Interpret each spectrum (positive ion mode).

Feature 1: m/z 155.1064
55.054/17 <C4H7+>
57.034/5 <C3H5O+>
67.054/100 <C5H7+>
70.065/5
71.049/5 <C4H7O+>
72.937/25
81.070/21 <C6H9+>
83.085/6 <C6H11+>
90.948/14
91.054/5 <C7H7+>
95.049/5 <C6H7O+>
95.085/12 <C7H11+>
109.065/6 <C7H9O+>
109.101/35 <C8H13+>
113.964/29
116.966/8
118.942/5
125.019/7
Which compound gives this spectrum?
Ion C9H15O2+, likely [M+H]+ of C9H14O2; structure open. (p = 0.94). Elutes at 86 s.
Chance of each structure for C9H14O2 [M+H]+: 2-nonen-4-olide, CCCCCC1C=CC(=O)O1: 0.12; none of these: 0.88

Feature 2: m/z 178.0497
56.965/4
58.065/4
72.937/4
88.021/12
91.054/7 <C7H7+>
104.049/36 <C7H6N+>
105.070/4
113.964/13
119.049/7 <C8H7O+>
131.974/7
132.044/11 <C8H6NO+>
132.081/3
136.039/14 <C7H6NO2+>
141.958/3
160.039/80 <C9H6NO2+>
160.075/14
172.952/5
178.049/100 <C9H8NO3+ (precursor)>
What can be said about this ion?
The ion is C9H8NO3+. (p = 0.92). Elutes at 87 s.
Chance of each structure: N-Acetyl Mesalazine, CC(=O)Nc1ccc(O)c(C(=O)O)c1 as [M+H-H2O]+: 0.23; 2-hydroxy-1H-indole-3-carboxylic acid, O=C(O)c1c(O)[nH]c2ccccc12 as [M+H]+: 0.04; Dermadin, [C-]#[N+]C1=CC2OC2(C=CC(=O)O)C1 as [M+H]+: 0.03; none of these: 0.70

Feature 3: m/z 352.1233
60.045/20 <C2H6NO+>
84.044/12 <C4H6NO+>
95.049/11 <C6H7O+>
112.039/11 <C5H6NO2+>
121.028/61 <C7H5O2+>
123.044/13 <C7H7O2+>
150.055/11 <C8H8NO2+>
151.039/21 <C8H7O3+>
154.050/11 <C7H8NO3+>
167.034/25 <C8H7O4+>
178.050/9 <C9H8NO3+>
179.034/21 <C9H7O4+>
196.060/16
197.044/26
214.070/10 <C9H12NO5+>
232.081/12 <C9H14NO6+>
274.092/100 <C11H16NO7+>
334.113/22 <C13H20NO9+>
Best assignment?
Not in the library, but it fragments like Aceneuramic acid (CC(=O)NC(C(O)CC(=O)C(=O)O)C(O)C(O)C(O)CO) offset by +42.0106 = +C2H2O. Likely C13H21NO10, observed as [M+H]+. Likely change: an acetyl group added. The link is tentative. Elutes at 84 s.

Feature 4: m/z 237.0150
55.054/9
61.011/49 <C2H5S+>
67.054/11
69.070/10
70.065/16
79.054/7 <C6H7+>
81.070/14
83.085/9
86.006/9 <C3H4NS+>
93.070/10
95.086/10
121.101/10
152.016/23 <C7H6NOS+>
177.012/65 <C8H5N2OS+>
196.006/7
213.940/7
219.211/8
237.015/100 <C10H9N2OS2+ (precursor)>
Identity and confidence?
Ion C10H9N2OS2+, likely [M+H]+ of C10H8N2OS2; structure open. (p = 0.94). Elutes at 79 s.
Chance of each structure for C10H8N2OS2 [M+H]+: 2-(4,5-dihydro-1,3-thiazol-2-yl)-1,3-benzothiazol-6-ol, Oc1ccc2nc(C3=NCCS3)sc2c1: 0.52; 2-(4,5-dihydro-1,3-thiazol-2-yl)-1,2-benzothiazol-3-one, O=c1c2ccccc2sn1C1=NCCS1: 0.04; 2-(4,5-dihydro-1,3-thiazol-2-yl)-1,3-benzothiazol-4-ol, Oc1cccc2sc(C3=NCCS3)nc12: 0.04; none of these: 0.40

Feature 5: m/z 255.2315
55.054/81 <C4H7+>
57.070/100 <C4H9+>
67.054/58 <C5H7+>
69.070/93 <C5H9+>
71.085/39 <C5H11+>
79.054/31 <C6H7+>
81.070/71 <C6H9+>
83.085/60 <C6H11+>
93.070/37 <C7H9+>
95.085/64 <C7H11+>
97.065/39 <C6H9O+>
97.101/43 <C7H13+>
107.085/38 <C8H11+>
121.101/45 <C9H13+>
130.159/34
135.117/42 <C10H15+>
219.210/50 <C16H27+>
255.233/40 <C16H31O2+ (precursor)>
What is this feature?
Neutral formula C16H32O3 ([M+H-H2O]+); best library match 16-hydroxypalmitic acid, SMILES O=C(O)CCCCCCCCCCCCCCCO. Branching and double-bond position are not determined by this spectrum. Elutes at 81 s.

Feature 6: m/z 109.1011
53.039/26 <C4H5+>
55.055/7 <C4H7+>
65.039/3
67.054/100 <C5H7+>
69.070/2
72.937/2
79.054/9 <C6H7+>
81.033/70
81.070/34 <C6H9+>
82.065/5
90.903/13
91.054/2
98.012/2
107.085/4
109.101/63 <C8H13+ (precursor)>
Which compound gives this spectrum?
The ion is C8H13+. (p = 1.00). Elutes at 84 s.

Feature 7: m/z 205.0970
117.070/2 <C9H9+>
118.065/34 <C8H8N+>
130.065/3 <C9H8N+>
132.081/9 <C9H10N+>
142.065/4 <C10H8N+>
143.073/5
144.081/18 <C10H10N+>
146.060/86 <C9H8NO+>
159.091/10 <C10H11N2+>
170.060/7 <C11H8NO+>
188.070/100 <C11H10NO2+>
Which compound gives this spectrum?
Putatively Tryptophan (C11H12N2O2, [M+H]+): c12ccccc1c(CC(N)C(=O)O)c[nH]2 The spectrum does not separate it from O=C(O)CNCc1c[nH]c2ccccc12. Elutes at 85 s.

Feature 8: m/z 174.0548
67.054/7
68.058/6
72.081/6
86.006/36
86.096/11
91.054/20 <C7H7+>
110.104/10
117.057/13 <C8H7N+•>
118.065/60 <C8H8N+>
128.016/19
128.070/5
128.107/9
132.011/9
133.008/5
143.981/6
145.052/16 <C9H7NO+•>
146.060/100 <C9H8NO+>
174.054/23 <C10H8NO2+ (precursor)>
What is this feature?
The ion is C10H8NO2+. (p = 0.99). Elutes at 84 s.
Chance of each structure for C10H9NO3 [M+H-H2O]+: 5-hydroxyindole-3-acetic acid, O=C(O)Cc1c[nH]c2ccc(O)cc12: 0.17; none of these: 0.83

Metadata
Species: Mus musculus
Acquired on: Q Exactive
Sample metadata: method: reverse phase C8, positive ESI, Q Exactive Plus, ddMS2; material: large intestine tissue; treatment: uninfected control; setting: 2.5 cm from anus; time: 89 days post infection; health: healthy
Data set: Mice GIMap Large-Intestine Positive
MassIVE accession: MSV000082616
